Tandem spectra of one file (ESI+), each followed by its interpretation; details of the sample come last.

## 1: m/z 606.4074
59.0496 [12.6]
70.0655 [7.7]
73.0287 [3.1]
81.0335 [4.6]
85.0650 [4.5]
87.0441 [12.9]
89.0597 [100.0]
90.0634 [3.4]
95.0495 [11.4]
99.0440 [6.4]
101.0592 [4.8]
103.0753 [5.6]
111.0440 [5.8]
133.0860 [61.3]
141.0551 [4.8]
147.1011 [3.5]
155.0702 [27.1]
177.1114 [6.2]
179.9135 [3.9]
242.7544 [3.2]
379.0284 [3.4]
Ion C27H60NO13+, likely [M+NH4]+ of C27H56O13; structure open. RT 3.5 min.
Peak formulas, by exact mass: 59.0496 = C3H7O+; 81.0335 = C5H5O+; 85.0650 = C5H9O+; 87.0441 = C4H7O2+; 89.0597 = C4H9O2+; 95.0495 = C6H7O+; 99.0440 = C5H7O2+; 101.0592 = C5H9O2+; 103.0753 = C5H11O2+; 111.0440 = C6H7O2+; 133.0860 = C6H13O3+; 141.0551 = C7H9O3+; 155.0702 = C8H11O3+; 177.1114 = C8H17O4+

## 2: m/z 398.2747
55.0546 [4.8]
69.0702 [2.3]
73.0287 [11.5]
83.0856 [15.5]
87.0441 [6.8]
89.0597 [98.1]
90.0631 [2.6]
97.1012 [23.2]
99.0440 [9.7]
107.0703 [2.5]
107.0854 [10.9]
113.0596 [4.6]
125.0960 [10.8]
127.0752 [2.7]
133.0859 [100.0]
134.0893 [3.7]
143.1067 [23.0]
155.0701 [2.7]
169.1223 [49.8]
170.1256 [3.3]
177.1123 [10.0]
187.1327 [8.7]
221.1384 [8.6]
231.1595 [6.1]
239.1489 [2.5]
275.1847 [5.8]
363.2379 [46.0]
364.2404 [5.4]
Ion C18H40NO8+, likely [M+NH4]+ of C18H36O8; structure open. RT 3.6 min.
Peak formulas, by exact mass: 55.0546 = C4H7+; 73.0287 = C3H5O2+; 83.0856 = C6H11+; 87.0441 = C4H7O2+; 89.0597 = C4H9O2+; 97.1012 = C7H13+; 99.0440 = C5H7O2+; 107.0854 = C8H11+; 113.0596 = C6H9O2+; 125.0960 = C8H13O+; 133.0859 = C6H13O3+; 143.1067 = C8H15O2+; 169.1223 = C10H17O2+; 177.1123 = C8H17O4+; 187.1327 = C10H19O3+; 221.1384 = C10H21O5+; 363.2379 = C18H35O7+ (loss of H2O + NH3)

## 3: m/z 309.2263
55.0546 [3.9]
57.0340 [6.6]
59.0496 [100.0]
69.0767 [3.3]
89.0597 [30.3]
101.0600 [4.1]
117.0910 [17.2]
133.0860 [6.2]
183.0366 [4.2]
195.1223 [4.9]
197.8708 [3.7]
Ion C15H33O6+, likely [M+H]+ of C15H32O6; structure open. RT 3.3 min.
Peak formulas, by exact mass: 57.0340 = C3H5O+; 59.0496 = C3H7O+; 89.0597 = C4H9O2+; 101.0600 = C5H9O2+; 117.0910 = C6H13O2+; 133.0860 = C6H13O3+; 195.1223 = C8H19O5+
Possible structures for C15H32O6 [M+H]+ (probability): PPG (5), CC(O)COC(C)COC(C)COC(C)COC(C)CO, p=28%; CC(O)COCC(C)OC(C)COCC(C)OC(C)CO, p=8%; CC(O)COC(C)COCC(C)OCC(C)OCC(C)O, p=4%; OCCCOCCCOCCCOCCCOCCCO, p=3%; none of these, p=57%

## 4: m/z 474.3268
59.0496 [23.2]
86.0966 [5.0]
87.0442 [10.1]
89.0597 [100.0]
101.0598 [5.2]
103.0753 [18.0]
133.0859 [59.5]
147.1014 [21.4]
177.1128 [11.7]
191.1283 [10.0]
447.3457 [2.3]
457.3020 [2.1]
Ion C21H48NO10+, likely [M+NH4]+ of C21H44O10; structure open. RT 3.2 min.
Peak formulas, by exact mass: 59.0496 = C3H7O+; 87.0442 = C4H7O2+; 89.0597 = C4H9O2+; 101.0598 = C5H9O2+; 103.0753 = C5H11O2+; 133.0859 = C6H13O3+; 147.1014 = C7H15O3+; 177.1128 = C8H17O4+; 191.1283 = C9H19O4+
Possible structures for C21H44O10 [M+NH4]+ (probability): CCOCCOCCOCCOCCOCCOCCOCCOCCOCCOC, p=12%; none of these, p=88%

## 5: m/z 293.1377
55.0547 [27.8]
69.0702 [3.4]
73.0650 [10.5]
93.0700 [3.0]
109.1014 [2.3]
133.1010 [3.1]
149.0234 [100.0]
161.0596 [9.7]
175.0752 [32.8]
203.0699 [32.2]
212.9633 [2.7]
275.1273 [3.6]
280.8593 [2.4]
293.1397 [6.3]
Ion formula C16H21O5+; adduct and structure open. RT 3.8 min.
Peak formulas, by exact mass: 55.0547 = C4H7+; 73.0650 = C4H9O+; 149.0234 = C8H5O3+; 161.0596 = C10H9O2+; 175.0752 = C11H11O2+; 203.0699 = C12H11O3+ (loss of C4H10O2); 293.1397 = precursor

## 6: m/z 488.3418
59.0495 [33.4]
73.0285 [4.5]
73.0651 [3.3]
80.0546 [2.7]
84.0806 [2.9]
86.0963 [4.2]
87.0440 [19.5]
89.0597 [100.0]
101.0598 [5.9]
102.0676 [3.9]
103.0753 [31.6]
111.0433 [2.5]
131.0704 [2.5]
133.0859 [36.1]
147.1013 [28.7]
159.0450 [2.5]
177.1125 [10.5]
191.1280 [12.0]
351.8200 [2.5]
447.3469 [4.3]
Ion C22H50NO10+, likely [M+NH4]+ of C22H46O10; structure open. Likely class: Organooxygen compounds. RT 3.5 min.
Peak formulas, by exact mass: 59.0495 = C3H7O+; 73.0285 = C3H5O2+; 87.0440 = C4H7O2+; 89.0597 = C4H9O2+; 101.0598 = C5H9O2+; 103.0753 = C5H11O2+; 133.0859 = C6H13O3+; 147.1013 = C7H15O3+; 177.1125 = C8H17O4+; 191.1280 = C9H19O4+
Possible structures for C22H46O10 [M+NH4]+ (probability): CCCOCCOCCOCCOCCOCCOCCOCCOCCOCCOC, p=28%; COCCOCCOCCOCCOCCOCCOCCOCCOCCOC(C)C, p=11%; none of these, p=61%

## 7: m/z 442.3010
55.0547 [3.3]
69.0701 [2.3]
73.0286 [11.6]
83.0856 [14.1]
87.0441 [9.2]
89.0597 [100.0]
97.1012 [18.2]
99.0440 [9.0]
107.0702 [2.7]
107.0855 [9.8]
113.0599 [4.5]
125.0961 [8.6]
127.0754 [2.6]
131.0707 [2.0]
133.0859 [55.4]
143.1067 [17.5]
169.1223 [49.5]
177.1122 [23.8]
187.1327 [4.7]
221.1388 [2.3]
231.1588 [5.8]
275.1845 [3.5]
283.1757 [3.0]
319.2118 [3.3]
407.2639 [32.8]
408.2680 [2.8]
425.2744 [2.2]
Ion C20H44NO9+, likely [M+NH4]+ of C20H40O9; structure open. RT 3.7 min.
Peak formulas, by exact mass: 73.0286 = C3H5O2+; 83.0856 = C6H11+; 87.0441 = C4H7O2+; 89.0597 = C4H9O2+; 97.1012 = C7H13+; 99.0440 = C5H7O2+; 107.0855 = C8H11+; 113.0599 = C6H9O2+; 125.0961 = C8H13O+; 133.0859 = C6H13O3+; 143.1067 = C8H15O2+; 169.1223 = C10H17O2+; 177.1122 = C8H17O4+; 187.1327 = C10H19O3+; 231.1588 = C12H23O4+; 407.2639 = C20H39O8+ (loss of H2O + NH3)

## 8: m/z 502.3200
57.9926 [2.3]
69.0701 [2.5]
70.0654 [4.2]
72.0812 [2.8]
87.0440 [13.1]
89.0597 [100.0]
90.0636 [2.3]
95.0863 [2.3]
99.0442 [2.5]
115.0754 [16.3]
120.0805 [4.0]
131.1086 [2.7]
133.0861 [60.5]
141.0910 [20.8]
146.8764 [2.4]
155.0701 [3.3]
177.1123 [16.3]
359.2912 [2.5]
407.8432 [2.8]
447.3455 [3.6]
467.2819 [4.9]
Ion formula C22H48NO11+; adduct and structure open. RT 3.4 min.
Peak formulas, by exact mass: 87.0440 = C4H7O2+; 89.0597 = C4H9O2+; 115.0754 = C6H11O2+; 133.0861 = C6H13O3+; 141.0910 = C8H13O2+; 177.1123 = C8H17O4+
Possible structures (probability): NCCOCCOCCOCCOCCOCCOCCOCCOCCOCCOCCO as [M+H]+, p=14%; C=COCCOCCOCCOCCOCCOCCOCCOCCOCCOCCO as [M+NH4]+, p=14%; 1,4,7,10,13,16,19,22,25,28,31-undecaoxacyclotritriacontane, C1COCCOCCOCCOCCOCCOCCOCCOCCOCCOCCO1 as [M+NH4]+, p=6%; CC(C)(C)OC(=O)COCCOCCOCCOCCOCCOCCOCCOCCO as [M+NH4]+, p=3%; none of these, p=63%

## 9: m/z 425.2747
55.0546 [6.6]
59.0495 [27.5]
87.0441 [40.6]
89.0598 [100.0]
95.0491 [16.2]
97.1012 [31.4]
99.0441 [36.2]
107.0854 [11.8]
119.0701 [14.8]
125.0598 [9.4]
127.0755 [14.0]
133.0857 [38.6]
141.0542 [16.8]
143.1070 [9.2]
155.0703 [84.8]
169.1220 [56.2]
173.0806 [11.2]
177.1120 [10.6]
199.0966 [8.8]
Ion formula C20H41O9+; adduct and structure open. This ion alone may not settle the call. RT 3.7 min.
Peak formulas, by exact mass: 55.0546 = C4H7+; 59.0495 = C3H7O+; 87.0441 = C4H7O2+; 89.0598 = C4H9O2+; 95.0491 = C6H7O+; 97.1012 = C7H13+; 99.0441 = C5H7O2+; 107.0854 = C8H11+; 119.0701 = C5H11O3+; 125.0598 = C7H9O2+; 127.0755 = C7H11O2+; 133.0857 = C6H13O3+; 141.0542 = C7H9O3+; 143.1070 = C8H15O2+; 155.0703 = C8H11O3+; 169.1220 = C10H17O2+; 173.0806 = C8H13O4+; 177.1120 = C8H17O4+; 199.0966 = C10H15O4+

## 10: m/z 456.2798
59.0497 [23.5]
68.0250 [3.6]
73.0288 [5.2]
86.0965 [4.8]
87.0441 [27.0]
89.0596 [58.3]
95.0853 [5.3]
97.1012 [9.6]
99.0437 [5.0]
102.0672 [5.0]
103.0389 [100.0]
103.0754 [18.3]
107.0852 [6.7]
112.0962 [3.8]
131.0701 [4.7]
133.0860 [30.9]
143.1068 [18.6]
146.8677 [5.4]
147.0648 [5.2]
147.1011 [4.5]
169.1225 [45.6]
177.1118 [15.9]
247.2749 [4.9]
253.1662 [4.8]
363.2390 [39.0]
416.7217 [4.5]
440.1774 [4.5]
Ion C20H42NO10+, likely [M+NH4]+ of C20H38O10; structure open. RT 3.8 min.
Peak formulas, by exact mass: 59.0497 = C3H7O+; 73.0288 = C3H5O2+; 87.0441 = C4H7O2+; 89.0596 = C4H9O2+; 95.0853 = C7H11+; 97.1012 = C7H13+; 99.0437 = C5H7O2+; 103.0389 = C4H7O3+; 103.0754 = C5H11O2+; 107.0852 = C8H11+; 131.0701 = C6H11O3+; 133.0860 = C6H13O3+; 143.1068 = C8H15O2+; 147.0648 = C6H11O4+; 147.1011 = C7H15O3+; 169.1225 = C10H17O2+; 177.1118 = C8H17O4+; 363.2390 = C18H35O7+ (loss of C2H7NO3)

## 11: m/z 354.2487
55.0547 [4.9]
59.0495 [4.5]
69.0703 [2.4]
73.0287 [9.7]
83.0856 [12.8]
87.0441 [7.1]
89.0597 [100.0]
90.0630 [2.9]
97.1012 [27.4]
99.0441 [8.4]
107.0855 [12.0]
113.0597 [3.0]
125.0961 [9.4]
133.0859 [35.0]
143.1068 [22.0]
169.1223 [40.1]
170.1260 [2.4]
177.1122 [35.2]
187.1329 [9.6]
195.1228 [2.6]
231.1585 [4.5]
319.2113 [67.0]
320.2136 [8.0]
Ion C16H36NO7+, likely [M+NH4]+ of C16H32O7; structure open. RT 3.5 min.
Peak formulas, by exact mass: 55.0547 = C4H7+; 59.0495 = C3H7O+; 73.0287 = C3H5O2+; 83.0856 = C6H11+; 87.0441 = C4H7O2+; 89.0597 = C4H9O2+; 97.1012 = C7H13+; 99.0441 = C5H7O2+; 107.0855 = C8H11+; 125.0961 = C8H13O+; 133.0859 = C6H13O3+; 143.1068 = C8H15O2+; 169.1223 = C10H17O2+; 177.1122 = C8H17O4+; 187.1329 = C10H19O3+; 319.2113 = C16H31O6+ (loss of H2O + NH3)

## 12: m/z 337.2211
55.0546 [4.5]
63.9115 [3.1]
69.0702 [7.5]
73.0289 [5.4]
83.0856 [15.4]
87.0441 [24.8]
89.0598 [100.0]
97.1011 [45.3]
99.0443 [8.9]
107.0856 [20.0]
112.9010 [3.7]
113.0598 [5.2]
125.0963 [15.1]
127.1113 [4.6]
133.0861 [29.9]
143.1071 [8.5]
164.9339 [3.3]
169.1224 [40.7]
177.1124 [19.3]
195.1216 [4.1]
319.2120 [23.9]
Ion C16H33O7+, likely [M+H]+ of C16H32O7; structure open. RT 3.5 min.
Peak formulas, by exact mass: 55.0546 = C4H7+; 69.0702 = C5H9+; 73.0289 = C3H5O2+; 83.0856 = C6H11+; 87.0441 = C4H7O2+; 89.0598 = C4H9O2+; 97.1011 = C7H13+; 99.0443 = C5H7O2+; 107.0856 = C8H11+; 113.0598 = C6H9O2+; 125.0963 = C8H13O+; 127.1113 = C8H15O+; 133.0861 = C6H13O3+; 143.1071 = C8H15O2+; 169.1224 = C10H17O2+; 177.1124 = C8H17O4+; 319.2120 = C16H31O6+ (loss of H2O)

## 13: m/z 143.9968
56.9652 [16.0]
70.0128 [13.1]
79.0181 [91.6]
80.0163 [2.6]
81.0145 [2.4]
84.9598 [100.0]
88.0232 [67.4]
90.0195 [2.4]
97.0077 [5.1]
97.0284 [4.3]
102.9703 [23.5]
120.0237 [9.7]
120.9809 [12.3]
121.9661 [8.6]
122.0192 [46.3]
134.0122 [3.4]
No confident match or formula. RT 3.4 min.

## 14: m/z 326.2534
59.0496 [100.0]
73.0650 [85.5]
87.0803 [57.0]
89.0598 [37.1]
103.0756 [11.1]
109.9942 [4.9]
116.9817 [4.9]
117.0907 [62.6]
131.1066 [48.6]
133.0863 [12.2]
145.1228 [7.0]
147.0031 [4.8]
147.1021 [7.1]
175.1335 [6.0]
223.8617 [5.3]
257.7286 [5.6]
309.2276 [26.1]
Ion C15H36NO6+, likely [M+NH4]+ of C15H32O6; structure open. Likely class: Organooxygen compounds. RT 3.6 min.
Peak formulas, by exact mass: 59.0496 = C3H7O+; 73.0650 = C4H9O+; 87.0803 = C5H11O+; 89.0598 = C4H9O2+; 103.0756 = C5H11O2+; 117.0907 = C6H13O2+; 131.1066 = C7H15O2+; 133.0863 = C6H13O3+; 145.1228 = C8H17O2+; 147.1021 = C7H15O3+; 175.1335 = C9H19O3+; 309.2276 = C15H33O6+ (loss of NH3)
Possible structures for C15H32O6 [M+NH4]+ (probability): CCCOCCOCCOCCOCCOCCOCC, p=44%; none of these, p=56%

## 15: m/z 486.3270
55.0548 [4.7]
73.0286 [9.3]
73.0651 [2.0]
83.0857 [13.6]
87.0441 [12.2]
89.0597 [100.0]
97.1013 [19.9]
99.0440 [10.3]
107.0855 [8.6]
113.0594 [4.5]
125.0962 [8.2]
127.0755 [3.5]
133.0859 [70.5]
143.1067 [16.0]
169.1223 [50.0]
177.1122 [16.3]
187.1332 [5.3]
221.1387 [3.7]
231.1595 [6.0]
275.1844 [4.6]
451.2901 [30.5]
Ion C22H48NO10+, likely [M+NH4]+ of C22H44O10; structure open. RT 3.7 min.
Peak formulas, by exact mass: 55.0548 = C4H7+; 73.0286 = C3H5O2+; 83.0857 = C6H11+; 87.0441 = C4H7O2+; 89.0597 = C4H9O2+; 97.1013 = C7H13+; 99.0440 = C5H7O2+; 107.0855 = C8H11+; 113.0594 = C6H9O2+; 125.0962 = C8H13O+; 133.0859 = C6H13O3+; 143.1067 = C8H15O2+; 169.1223 = C10H17O2+; 177.1122 = C8H17O4+; 187.1332 = C10H19O3+; 231.1595 = C12H23O4+; 451.2901 = C22H43O9+ (loss of H2O + NH3)

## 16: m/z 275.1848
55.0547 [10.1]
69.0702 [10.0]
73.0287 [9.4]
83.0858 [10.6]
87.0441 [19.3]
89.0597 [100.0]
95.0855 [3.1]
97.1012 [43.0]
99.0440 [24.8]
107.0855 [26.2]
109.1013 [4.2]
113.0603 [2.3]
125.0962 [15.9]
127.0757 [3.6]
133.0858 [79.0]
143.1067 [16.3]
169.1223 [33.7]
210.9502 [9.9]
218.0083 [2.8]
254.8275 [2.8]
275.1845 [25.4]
Ion formula C14H27O5+; adduct and structure open. RT 3.4 min.
Peak formulas, by exact mass: 55.0547 = C4H7+; 69.0702 = C5H9+; 73.0287 = C3H5O2+; 83.0858 = C6H11+; 87.0441 = C4H7O2+; 89.0597 = C4H9O2+; 97.1012 = C7H13+; 99.0440 = C5H7O2+; 107.0855 = C8H11+; 109.1013 = C8H13+; 125.0962 = C8H13O+; 133.0858 = C6H13O3+; 143.1067 = C8H15O2+; 169.1223 = C10H17O2+; 275.1845 = precursor
Possible structures for C14H28O6 [M+H-H2O]+ (probability): O=C(CCCCCCCO)OCCOCCOCCO (in silico), p=9%; CCCCCC(O)CC(=O)OCCOCCOCCO (in silico), p=4%; none of these, p=87%

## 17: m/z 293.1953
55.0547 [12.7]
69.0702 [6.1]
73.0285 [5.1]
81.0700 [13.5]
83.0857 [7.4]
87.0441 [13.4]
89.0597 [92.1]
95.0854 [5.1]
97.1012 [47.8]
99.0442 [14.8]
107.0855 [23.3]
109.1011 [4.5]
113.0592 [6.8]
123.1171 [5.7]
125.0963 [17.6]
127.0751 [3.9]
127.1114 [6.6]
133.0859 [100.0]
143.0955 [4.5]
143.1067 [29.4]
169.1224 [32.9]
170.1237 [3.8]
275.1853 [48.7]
Ion C14H29O6+, likely [M+H]+ of C14H28O6; structure open. RT 3.4 min.
Peak formulas, by exact mass: 55.0547 = C4H7+; 69.0702 = C5H9+; 73.0285 = C3H5O2+; 81.0700 = C6H9+; 83.0857 = C6H11+; 87.0441 = C4H7O2+; 89.0597 = C4H9O2+; 95.0854 = C7H11+; 97.1012 = C7H13+; 99.0442 = C5H7O2+; 107.0855 = C8H11+; 109.1011 = C8H13+; 113.0592 = C6H9O2+; 123.1171 = C9H15+; 125.0963 = C8H13O+; 127.1114 = C8H15O+; 133.0859 = C6H13O3+; 143.1067 = C8H15O2+; 275.1853 = C14H27O5+ (loss of H2O)

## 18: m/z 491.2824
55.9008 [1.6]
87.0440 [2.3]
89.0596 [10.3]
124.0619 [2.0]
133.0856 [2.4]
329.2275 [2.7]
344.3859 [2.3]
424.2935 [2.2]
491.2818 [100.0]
Ion C22H44NaO10+, likely [M+Na]+ of C22H44O10; structure open. This ion alone may not settle the call. RT 3.8 min.
Peak formulas, by exact mass: 87.0440 = C4H7O2+; 89.0596 = C4H9O2+; 133.0856 = C6H13O3+; 491.2818 = precursor

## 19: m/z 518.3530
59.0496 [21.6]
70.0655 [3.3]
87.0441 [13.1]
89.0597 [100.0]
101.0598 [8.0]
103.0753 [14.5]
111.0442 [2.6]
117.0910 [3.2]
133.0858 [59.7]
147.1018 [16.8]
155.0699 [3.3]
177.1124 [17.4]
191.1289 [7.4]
Ion C23H52NO11+, likely [M+NH4]+ of C23H48O11; structure open. Likely class: Organooxygen compounds. RT 3.3 min.
Peak formulas, by exact mass: 59.0496 = C3H7O+; 87.0441 = C4H7O2+; 89.0597 = C4H9O2+; 101.0598 = C5H9O2+; 103.0753 = C5H11O2+; 133.0858 = C6H13O3+; 147.1018 = C7H15O3+; 177.1124 = C8H17O4+

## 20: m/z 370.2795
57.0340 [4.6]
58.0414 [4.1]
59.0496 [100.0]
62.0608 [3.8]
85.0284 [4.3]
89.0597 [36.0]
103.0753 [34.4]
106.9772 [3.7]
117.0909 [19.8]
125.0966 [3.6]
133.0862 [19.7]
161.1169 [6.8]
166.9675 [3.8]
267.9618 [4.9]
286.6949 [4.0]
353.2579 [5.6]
Ion C17H40NO7+, likely [M+NH4]+ of C17H36O7; structure open. RT 3.5 min.
Peak formulas, by exact mass: 57.0340 = C3H5O+; 59.0496 = C3H7O+; 85.0284 = C4H5O2+; 89.0597 = C4H9O2+; 103.0753 = C5H11O2+; 117.0909 = C6H13O2+; 133.0862 = C6H13O3+; 161.1169 = C8H17O3+
Possible structures for C17H36O7 [M+NH4]+ (probability): CC(O)COC(C)COC(C)COC(C)COC(C)COCCO (in silico), p=10%; CC(CO)OCC(C)OCC(C)OCC(C)OCC(C)OCCO (in silico), p=3%; none of these, p=87%

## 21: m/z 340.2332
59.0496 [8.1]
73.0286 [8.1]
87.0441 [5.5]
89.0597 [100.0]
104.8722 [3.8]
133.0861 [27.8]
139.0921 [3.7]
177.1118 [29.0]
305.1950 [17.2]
Ion C15H34NO7+, likely [M+NH4]+ of C15H30O7; structure open. RT 3.3 min.
Peak formulas, by exact mass: 59.0496 = C3H7O+; 73.0286 = C3H5O2+; 87.0441 = C4H7O2+; 89.0597 = C4H9O2+; 133.0861 = C6H13O3+; 177.1118 = C8H17O4+; 305.1950 = C15H29O6+ (loss of H2O + NH3)

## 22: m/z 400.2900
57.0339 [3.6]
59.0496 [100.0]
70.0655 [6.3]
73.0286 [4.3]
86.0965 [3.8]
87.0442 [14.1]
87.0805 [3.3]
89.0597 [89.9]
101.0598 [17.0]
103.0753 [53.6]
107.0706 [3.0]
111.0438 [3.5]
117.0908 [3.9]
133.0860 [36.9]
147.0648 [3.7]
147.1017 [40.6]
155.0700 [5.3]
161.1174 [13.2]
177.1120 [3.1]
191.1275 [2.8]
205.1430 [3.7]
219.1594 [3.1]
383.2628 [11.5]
Ion C18H42NO8+, likely [M+NH4]+ of C18H38O8; structure open. Likely class: Organooxygen compounds. RT 3.3 min.
Peak formulas, by exact mass: 59.0496 = C3H7O+; 73.0286 = C3H5O2+; 87.0442 = C4H7O2+; 89.0597 = C4H9O2+; 101.0598 = C5H9O2+; 103.0753 = C5H11O2+; 133.0860 = C6H13O3+; 147.1017 = C7H15O3+; 155.0700 = C8H11O3+; 161.1174 = C8H17O3+; 383.2628 = C18H39O8+ (loss of NH3)

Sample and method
Source: Homo sapiens
Acquired on: Q Exactive
Preparation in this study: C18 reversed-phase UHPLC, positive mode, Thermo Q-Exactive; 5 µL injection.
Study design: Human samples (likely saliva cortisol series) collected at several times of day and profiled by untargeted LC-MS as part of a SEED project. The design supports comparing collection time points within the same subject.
Run details: method: C18 reversed-phase, positive mode, Q Exactive; time: 16:00
Dataset: SEED - - part 1 Jan 2018
